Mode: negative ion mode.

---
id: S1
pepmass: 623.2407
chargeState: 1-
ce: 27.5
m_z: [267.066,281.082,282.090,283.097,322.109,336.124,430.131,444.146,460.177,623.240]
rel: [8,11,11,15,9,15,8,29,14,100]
assignment: ["C16H11O4-","C17H13O4-","C17H14O4-•","C17H15O4-","C19H16NO4-","C20H18NO4-","C25H20NO6- (C11H15NO2 lost)","C26H22NO6- (C10H13NO2 lost)","C27H26NO6- (C9H9NO2 lost)","C36H35N2O8- precursor"]
Interpretation: Likely formula C36H36N2O8 ([M-H]-, ion C36H35N2O8-). Estimated probability 0.98.

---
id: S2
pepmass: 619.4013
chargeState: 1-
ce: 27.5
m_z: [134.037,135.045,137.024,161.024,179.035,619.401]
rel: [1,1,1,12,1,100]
assignment: [null,"C8H7O2-","C7H5O3-","C9H5O3-","C9H7O4-","C39H55O6- precursor"]
Interpretation: Likely formula C39H56O6 ([M-H]-, ion C39H55O6-). Class: Prenol lipids. Estimated probability 0.92.
Candidates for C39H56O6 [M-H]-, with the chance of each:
  CC1(C)CCC2(CO)CCC3(C)C(=CCC4C5(C)CCC(O)C(C)(COC(=O)C=Cc6ccc(O)c(O)c6)C5CCC43C)C2C1 (0.15)
  C=C(C)C1CCC2(CO)CCC3(C)C(CCC4C5(C)CC(O)C(OC(=O)C=Cc6ccc(O)c(O)c6)C(C)(C)C5CCC43C)C12 (0.04)
  uvaol-3beta-yl-caffeate, CC1CC(O)C2(CO)CCC3(C)C(=CCC4C5(C)CCC(OC(=O)C=Cc6ccc(O)c(O)c6)C(C)(C)C5CCC43C)C2C1C (0.03)
  something else (0.78)

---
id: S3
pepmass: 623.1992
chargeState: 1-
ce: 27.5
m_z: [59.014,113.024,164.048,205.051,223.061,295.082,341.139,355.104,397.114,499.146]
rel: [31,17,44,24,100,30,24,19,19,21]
assignment: ["C2H3O2-","C5H5O3-","C9H8O3-•","C11H9O4-","C11H11O5-","C14H15O7-","C20H21O5-","C16H19O9-","C18H21O10-","C22H27O13- (C7H8O2 lost)"]
Interpretation: Likely formula C29H36O15 ([M-H]-, ion C29H35O15-). Estimated probability 0.94.
Candidates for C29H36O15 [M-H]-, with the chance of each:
  COc1cc(C=CC(=O)OCC2(O)COC(OCC3OC(OCc4ccc(O)cc4)C(O)C(O)C3O)C2O)cc(OC)c1O (in silico) (0.19)
  something else (0.81)

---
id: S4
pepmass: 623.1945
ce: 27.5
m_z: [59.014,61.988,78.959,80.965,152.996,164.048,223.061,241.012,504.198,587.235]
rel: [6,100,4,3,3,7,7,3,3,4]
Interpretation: No annotation.

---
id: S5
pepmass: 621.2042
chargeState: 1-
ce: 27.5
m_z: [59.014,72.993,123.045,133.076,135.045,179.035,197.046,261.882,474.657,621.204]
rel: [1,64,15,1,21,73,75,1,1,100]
assignment: [null,"C2HO3-","C7H7O2-",null,"C8H7O2-","C9H7O4-","C9H9O5-",null,null,"C26H37O17- precursor"]
Interpretation: Formula only (level 4): C26H38O17, [M-H]-.

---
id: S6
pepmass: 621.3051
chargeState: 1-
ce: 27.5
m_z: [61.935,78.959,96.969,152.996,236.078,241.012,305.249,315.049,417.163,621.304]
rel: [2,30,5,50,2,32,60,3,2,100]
assignment: [null,"O3P-","H2O4P-","C3H6O5P-",null,"C6H10O8P-","C20H33O2-","C9H16O10P-",null,"C29H50O12P- precursor"]
Interpretation: Lipid: LPI 20:3 (C29H51O12P, [M-H]-).

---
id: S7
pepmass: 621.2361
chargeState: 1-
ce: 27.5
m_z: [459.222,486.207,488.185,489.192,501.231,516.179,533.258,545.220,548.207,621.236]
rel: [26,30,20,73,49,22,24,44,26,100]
assignment: ["C32H29NO2-•","C33H28NO3- (C2H5N3O4 lost)",null,null,null,"C28H26N3O7- (C7H7N lost)","C33H33N4O3- (C2O4 lost)","C33H29N4O4- (C2H4O3 lost)","C34H30NO6- (CH3N3O lost)","C35H33N4O7- precursor"]
Interpretation: Likely formula C35H34N4O7 ([M-H]-, ion C35H33N4O7-). Class: Tetrapyrroles and derivatives. Estimated probability 0.95.

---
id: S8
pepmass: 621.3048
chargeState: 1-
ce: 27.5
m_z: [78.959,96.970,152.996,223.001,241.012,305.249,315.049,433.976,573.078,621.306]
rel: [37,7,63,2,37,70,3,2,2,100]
assignment: ["O3P-","H2O4P-","C3H6O5P-",null,"C6H10O8P-","C20H33O2-","C9H16O10P-",null,null,"C29H50O12P- precursor"]
Interpretation: [M-H]- of LPI 20:3, C29H51O12P (rule-based lipid annotation).

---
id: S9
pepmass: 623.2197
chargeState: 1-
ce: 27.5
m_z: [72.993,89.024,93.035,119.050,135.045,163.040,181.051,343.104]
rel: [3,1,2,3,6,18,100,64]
assignment: [null,null,null,null,"C8H7O2-","C9H7O3-","C9H9O4-","C15H19O9-"]
Interpretation: Level 4: C26H39O17-.

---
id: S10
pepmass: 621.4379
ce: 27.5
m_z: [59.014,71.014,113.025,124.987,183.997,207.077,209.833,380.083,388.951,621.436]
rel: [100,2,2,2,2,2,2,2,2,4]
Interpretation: Unknown.

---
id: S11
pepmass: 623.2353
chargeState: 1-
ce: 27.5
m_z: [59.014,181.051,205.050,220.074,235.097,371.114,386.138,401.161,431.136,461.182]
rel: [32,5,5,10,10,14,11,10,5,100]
assignment: ["C2H3O2-","C9H9O4-",null,"C12H12O4-•","C13H15O4-","C20H19O7-","C21H22O7-•","C22H25O7-","C22H23O9- (C8H16O5 lost)","C24H29O9- (C6H10O5 lost)"]
Interpretation: Formula C30H40O14 ([M-H]-), rings plus double bonds: 11. No structure assigned.

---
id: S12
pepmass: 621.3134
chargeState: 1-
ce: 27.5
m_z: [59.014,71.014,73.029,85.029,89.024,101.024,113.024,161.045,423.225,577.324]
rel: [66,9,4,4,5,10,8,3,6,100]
assignment: ["C2H3O2-","C3H3O2-",null,null,"C3H5O3-","C4H5O3-","C5H5O3-",null,"C19H35O10- (C10H14O4 lost)","C28H49O12- (CO2 lost)"]
Interpretation: Likely formula C29H50O14 ([M-H]-, ion C29H49O14-). Class: Prenol lipids. Estimated probability 0.92.

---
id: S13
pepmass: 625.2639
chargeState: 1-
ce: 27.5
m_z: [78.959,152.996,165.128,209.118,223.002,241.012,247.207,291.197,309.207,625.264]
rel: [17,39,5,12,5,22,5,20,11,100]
assignment: ["O3P-","C3H6O5P-","C11H17O-","C12H17O3-","C6H8O7P-","C6H10O8P-","C17H27O-","C18H27O3-","C18H29O4-","C27H46O14P- precursor"]
Interpretation: Likely formula C27H47O14P ([M-H]-, ion C27H46O14P-). Class: Glycerophospholipids. Estimated probability 0.96.

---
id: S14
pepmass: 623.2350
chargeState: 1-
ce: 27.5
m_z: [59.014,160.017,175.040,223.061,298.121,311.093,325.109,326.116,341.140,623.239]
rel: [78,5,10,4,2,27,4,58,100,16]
assignment: ["C2H3O2-",null,"C10H7O3-","C11H11O5-",null,"C18H15O5-",null,"C19H18O5-•","C20H21O5-","C30H39O14- precursor"]
Interpretation: Likely formula C28H36O12 ([M+CH3COO]-, ion C30H39O14-). Estimated probability 0.70.

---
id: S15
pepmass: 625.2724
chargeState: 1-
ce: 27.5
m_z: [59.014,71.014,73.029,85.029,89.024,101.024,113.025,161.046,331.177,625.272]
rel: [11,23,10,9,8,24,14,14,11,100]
assignment: ["C2H3O2-","C3H3O2-","C3H5O2-","C4H5O2-","C3H5O3-","C4H5O3-","C5H5O3-","C6H9O5-","C16H27O7-","C27H45O16- precursor"]
Interpretation: Likely formula C27H46O16 ([M-H]-, ion C27H45O16-). Estimated probability 0.96.

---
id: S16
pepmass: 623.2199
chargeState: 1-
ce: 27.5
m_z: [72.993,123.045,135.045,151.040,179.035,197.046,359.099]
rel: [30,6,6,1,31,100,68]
assignment: ["C2HO3-","C7H7O2-","C8H7O2-",null,"C9H7O4-","C9H9O5-","C15H19O10-"]
Interpretation: Formula only (level 4): ion C26H39O17-; adduct uncertain.

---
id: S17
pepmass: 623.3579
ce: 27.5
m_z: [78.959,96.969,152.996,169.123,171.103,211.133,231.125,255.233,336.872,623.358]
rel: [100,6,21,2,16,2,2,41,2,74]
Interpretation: Unassigned.

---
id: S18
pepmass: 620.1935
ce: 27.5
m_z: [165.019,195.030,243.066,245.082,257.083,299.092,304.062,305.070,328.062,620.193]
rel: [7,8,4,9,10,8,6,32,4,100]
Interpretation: No annotation.

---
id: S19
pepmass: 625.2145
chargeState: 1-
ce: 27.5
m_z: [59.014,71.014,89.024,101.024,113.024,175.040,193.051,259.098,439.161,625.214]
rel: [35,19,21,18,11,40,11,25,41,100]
assignment: ["C2H3O2-","C3H3O2-","C3H5O3-","C4H5O3-","C5H5O3-","C10H7O3-","C10H9O4-","C15H15O4-","C21H27O10- (C8H10O5 lost)","C29H37O15- precursor"]
Interpretation: Ion formula C29H37O15-; adduct and structure open. Estimated probability 0.98.

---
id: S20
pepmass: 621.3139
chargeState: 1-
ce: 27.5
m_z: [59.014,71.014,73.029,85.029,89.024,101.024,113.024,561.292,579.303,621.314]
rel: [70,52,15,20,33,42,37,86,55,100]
assignment: ["C2H3O2-","C3H3O2-","C3H5O2-","C4H5O2-","C3H5O3-","C4H5O3-","C5H5O3-","C27H45O12- (C2H4O2 lost)","C27H47O13- (C2H2O lost)","C29H49O14- precursor"]
Interpretation: Ion formula C29H49O14-; adduct and structure open. Estimated probability 0.91.

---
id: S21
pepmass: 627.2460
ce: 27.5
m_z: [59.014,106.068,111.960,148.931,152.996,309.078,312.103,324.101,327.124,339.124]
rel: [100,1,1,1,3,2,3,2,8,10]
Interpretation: Unassigned.

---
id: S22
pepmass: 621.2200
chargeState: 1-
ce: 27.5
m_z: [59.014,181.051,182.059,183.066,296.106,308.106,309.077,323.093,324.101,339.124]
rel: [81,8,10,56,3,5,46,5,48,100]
assignment: ["C2H3O2-","C9H9O4-","C9H10O4-•","C9H11O4-",null,null,"C18H13O5-","C19H15O5-","C19H16O5-•","C20H19O5-"]
Interpretation: Ion formula C30H37O14-; adduct and structure open. Estimated probability 0.93.

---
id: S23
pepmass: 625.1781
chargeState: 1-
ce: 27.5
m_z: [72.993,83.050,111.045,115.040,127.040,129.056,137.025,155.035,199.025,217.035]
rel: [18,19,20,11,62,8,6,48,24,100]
assignment: ["C2HO3-","C5H7O-","C6H7O2-","C5H7O3-","C6H7O3-","C6H9O3-","C7H5O3-","C7H7O4-","C8H7O6-","C8H9O7-"]
Interpretation: Ion formula probably C28H33O16-. Estimated probability 0.81.
Candidates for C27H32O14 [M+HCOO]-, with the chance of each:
  O=C(OCC1OC(Oc2ccc(O)cc2COC(=O)C2(O)C(O)CCC(O)C2O)C(O)C(O)C1O)c1ccccc1 (0.14)
  something else (0.86)

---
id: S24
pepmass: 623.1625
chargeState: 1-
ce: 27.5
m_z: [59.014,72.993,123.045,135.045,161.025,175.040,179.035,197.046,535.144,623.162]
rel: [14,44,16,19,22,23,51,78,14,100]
assignment: ["C2H3O2-","C2HO3-","C7H7O2-","C8H7O2-","C9H5O3-","C10H7O3-","C9H7O4-","C9H9O5-","C25H27O13- (C3H4O3 lost)","C28H31O16- precursor"]
Interpretation: Likely formula C28H32O16 ([M-H]-, ion C28H31O16-). Estimated probability 0.94.

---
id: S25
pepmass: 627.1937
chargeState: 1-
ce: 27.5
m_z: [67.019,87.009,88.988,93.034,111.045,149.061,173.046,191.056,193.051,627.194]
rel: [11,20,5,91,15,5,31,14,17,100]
assignment: ["C4H3O-","C3H3O3-","C2HO4-","C6H5O-","C6H7O2-","C9H9O2-","C7H9O5-","C7H11O6-","C10H9O4-","C28H35O16- precursor"]
Interpretation: C28H35O16- fits the precursor and fragments; [M-H]- of C28H36O16. Structure not assigned.

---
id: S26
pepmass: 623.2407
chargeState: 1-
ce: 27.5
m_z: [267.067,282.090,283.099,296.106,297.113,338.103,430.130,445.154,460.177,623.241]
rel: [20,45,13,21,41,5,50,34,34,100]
assignment: ["C16H11O4-","C17H14O4-•","C17H15O4-","C18H16O4-•","C18H17O4-","C19H16NO5-","C25H20NO6- (C11H15NO2 lost)","C26H23NO6-•","C27H26NO6- (C9H9NO2 lost)","C36H35N2O8- precursor"]
Interpretation: Likely formula C36H36N2O8 ([M-H]-, ion C36H35N2O8-). Estimated probability 0.99.

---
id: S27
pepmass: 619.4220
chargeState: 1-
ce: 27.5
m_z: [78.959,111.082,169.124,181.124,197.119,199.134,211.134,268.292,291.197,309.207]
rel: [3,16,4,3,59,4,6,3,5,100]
assignment: [null,"C7H11O-","C10H17O2-",null,"C11H17O3-",null,"C12H19O3-",null,"C18H27O3-","C18H29O4-"]
Interpretation: Ion formula C36H59O8-; adduct and structure open. Estimated probability 0.99.

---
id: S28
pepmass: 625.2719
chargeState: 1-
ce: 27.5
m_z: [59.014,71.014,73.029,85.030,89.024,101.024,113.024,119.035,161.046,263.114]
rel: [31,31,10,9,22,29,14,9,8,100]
assignment: ["C2H3O2-","C3H3O2-","C3H5O2-","C4H5O2-","C3H5O3-","C4H5O3-","C5H5O3-","C4H7O4-","C6H9O5-","C11H19O7-"]
Interpretation: Ion formula probably C27H45O16-. Estimated probability 0.81.

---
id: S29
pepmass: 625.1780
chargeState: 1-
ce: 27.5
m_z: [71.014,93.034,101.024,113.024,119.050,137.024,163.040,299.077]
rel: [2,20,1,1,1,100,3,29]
assignment: [null,"C6H5O-",null,null,null,"C7H5O3-",null,"C13H15O8-"]
Interpretation: Likely formula C28H34O16 ([M-H]-, ion C28H33O16-). Estimated probability 0.90.

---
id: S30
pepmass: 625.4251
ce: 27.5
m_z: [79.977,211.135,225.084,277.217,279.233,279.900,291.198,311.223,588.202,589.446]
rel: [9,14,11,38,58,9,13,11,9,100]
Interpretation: Not annotated.

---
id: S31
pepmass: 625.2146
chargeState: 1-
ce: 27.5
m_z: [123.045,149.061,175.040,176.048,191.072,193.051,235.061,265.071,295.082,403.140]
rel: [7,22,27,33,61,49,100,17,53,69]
assignment: ["C7H7O2-","C9H9O2-","C10H7O3-","C10H8O3-•","C11H11O3-","C10H9O4-","C12H11O5-","C13H13O6-","C14H15O7-","C21H23O8-"]
Interpretation: Likely formula C27H34O13 ([M+CH3COO]-, ion C29H37O15-). Estimated probability 0.95.

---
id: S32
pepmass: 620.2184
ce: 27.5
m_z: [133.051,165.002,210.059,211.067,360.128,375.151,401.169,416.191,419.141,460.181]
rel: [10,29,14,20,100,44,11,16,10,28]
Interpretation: No confident match or formula.

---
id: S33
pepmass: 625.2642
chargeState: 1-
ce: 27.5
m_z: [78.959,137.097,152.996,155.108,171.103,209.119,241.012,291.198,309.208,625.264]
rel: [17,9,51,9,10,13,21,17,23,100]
assignment: ["O3P-","C9H13O-","C3H6O5P-","C9H15O2-","C9H15O3-","C12H17O3-","C6H10O8P-","C18H27O3-","C18H29O4-","C27H46O14P- precursor"]
Interpretation: Likely formula C27H47O14P ([M-H]-, ion C27H46O14P-). Estimated probability 0.94.

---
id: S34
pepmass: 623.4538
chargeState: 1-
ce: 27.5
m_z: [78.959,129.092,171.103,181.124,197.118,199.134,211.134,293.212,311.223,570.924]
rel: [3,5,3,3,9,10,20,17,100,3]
assignment: [null,"C7H13O2-",null,null,"C11H17O3-","C11H19O3-","C12H19O3-","C18H29O3-","C18H31O4-",null]
Interpretation: Ion formula C36H63O8-; adduct and structure open. Estimated probability 0.99.

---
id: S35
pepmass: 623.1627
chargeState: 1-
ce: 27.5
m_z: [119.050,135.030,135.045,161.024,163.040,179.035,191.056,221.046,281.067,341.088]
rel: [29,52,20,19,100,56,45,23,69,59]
assignment: ["C8H7O-","C4H7O5-","C8H7O2-","C9H5O3-","C9H7O3-","C9H7O4-","C7H11O6-","C11H9O5-","C13H13O7-","C15H17O9-"]
Interpretation: Ion formula C28H31O16-; adduct and structure open. Estimated probability 1.00.

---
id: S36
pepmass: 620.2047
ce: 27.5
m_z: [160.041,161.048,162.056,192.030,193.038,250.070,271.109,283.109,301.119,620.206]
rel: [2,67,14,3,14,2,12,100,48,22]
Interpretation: Unknown.

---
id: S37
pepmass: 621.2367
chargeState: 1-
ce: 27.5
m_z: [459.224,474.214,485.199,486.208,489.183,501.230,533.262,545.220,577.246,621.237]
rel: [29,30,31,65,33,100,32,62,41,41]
assignment: [null,null,null,"C33H28NO3- (C2H5N3O4 lost)","C31H25N2O4- (C4H8N2O3 lost)",null,null,"C33H29N4O4- (C2H4O3 lost)","C34H33N4O5- (CO2 lost)","C35H33N4O7- precursor"]
Interpretation: Likely formula C35H34N4O7 ([M-H]-, ion C35H33N4O7-). Class: Tetrapyrroles and derivatives. Estimated probability 0.96.

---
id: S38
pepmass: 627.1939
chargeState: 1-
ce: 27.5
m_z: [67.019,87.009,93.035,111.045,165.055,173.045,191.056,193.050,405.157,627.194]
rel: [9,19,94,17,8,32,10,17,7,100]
assignment: ["C4H3O-","C3H3O3-","C6H5O-","C6H7O2-","C9H9O3-","C7H9O5-","C7H11O6-","C10H9O4-","C21H25O8-","C28H35O16- precursor"]
Interpretation: C28H35O16- fits the precursor and fragments; [M-H]- of C28H36O16. Structure not assigned.

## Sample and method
Study organism: Coptis chinensis
Mass spectrometer: Q Exactive
Data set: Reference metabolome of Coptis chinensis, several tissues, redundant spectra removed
